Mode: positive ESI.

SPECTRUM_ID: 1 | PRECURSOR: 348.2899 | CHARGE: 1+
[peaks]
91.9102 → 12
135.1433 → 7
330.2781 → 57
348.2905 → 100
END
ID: The ion is C22H38NO2+. Estimated probability 0.99. RT = 5.5 min.
Peaks: m/z 348.2905 precursor | m/z 330.2781 C22H36NO+

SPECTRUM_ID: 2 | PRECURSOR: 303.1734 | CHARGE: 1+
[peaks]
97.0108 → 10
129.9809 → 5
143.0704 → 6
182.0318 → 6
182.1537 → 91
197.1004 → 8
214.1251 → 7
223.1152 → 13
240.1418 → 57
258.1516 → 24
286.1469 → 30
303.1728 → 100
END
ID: Ion formula probably C14H27N2O3S+. Class: Carboxylic acids and derivatives. Estimated probability 0.77. RT = 3.1 min.
Peaks: m/z 303.1728 precursor | m/z 286.1469 C14H24NO3S+ | m/z 258.1516 C13H24NO2S+ | m/z 240.1418 C13H22NOS+ | m/z 223.1152 C13H19OS+ | m/z 214.1251 C11H20NOS+ | m/z 182.1537 C11H20NO+ | m/z 143.0704 C7H11O3+ | m/z 97.0108 C5H5S+

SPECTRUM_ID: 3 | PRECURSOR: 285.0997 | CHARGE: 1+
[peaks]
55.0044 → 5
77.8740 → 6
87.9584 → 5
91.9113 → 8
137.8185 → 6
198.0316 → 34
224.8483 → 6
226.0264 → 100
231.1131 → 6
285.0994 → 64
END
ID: The ion is C14H18KN2O2+. Another ion of the same compound would help confirm this. Estimated probability 0.92. RT = 1.3 min.
Peaks: m/z 285.0994 precursor | m/z 231.1131 C13H15N2O2+ | m/z 226.0264 C11H9KNO2+ | m/z 198.0316 C10H9KNO+

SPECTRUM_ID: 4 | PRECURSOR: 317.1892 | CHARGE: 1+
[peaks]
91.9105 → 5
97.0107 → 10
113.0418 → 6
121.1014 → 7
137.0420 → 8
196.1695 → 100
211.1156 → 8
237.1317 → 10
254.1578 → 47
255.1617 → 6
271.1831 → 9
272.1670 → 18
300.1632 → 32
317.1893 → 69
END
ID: C15H29N2O3S+; most likely C15H28N2O3S as [M+H]+. No structure assigned. Estimated probability 0.75. RT = 3.4 min.
Peaks: m/z 317.1893 precursor | m/z 300.1632 C15H26NO3S+ | m/z 272.1670 C14H26NO2S+ | m/z 271.1831 C14H27N2OS+ | m/z 254.1578 C14H24NOS+ | m/z 237.1317 C14H21OS+ | m/z 211.1156 C12H19OS+ | m/z 196.1695 C12H22NO+ | m/z 137.0420 C8H9S+ | m/z 121.1014 C9H13+ | m/z 113.0418 C6H9S+ | m/z 97.0107 C5H5S+

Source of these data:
Source: Homo sapiens
MS platform: Q Exactive
Study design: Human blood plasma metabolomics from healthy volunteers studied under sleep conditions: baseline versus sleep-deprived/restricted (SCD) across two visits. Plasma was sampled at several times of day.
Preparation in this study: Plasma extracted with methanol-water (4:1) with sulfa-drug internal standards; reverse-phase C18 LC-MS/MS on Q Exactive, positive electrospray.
This injection: method: C18 positive mode Q Exactive; material: blood plasma; sampling clock time: 5:20; extract: methanol-water (4:1); time: Visit2; clinical group: sleep deprivation
Dataset: ONR Primary - Human-Plasma
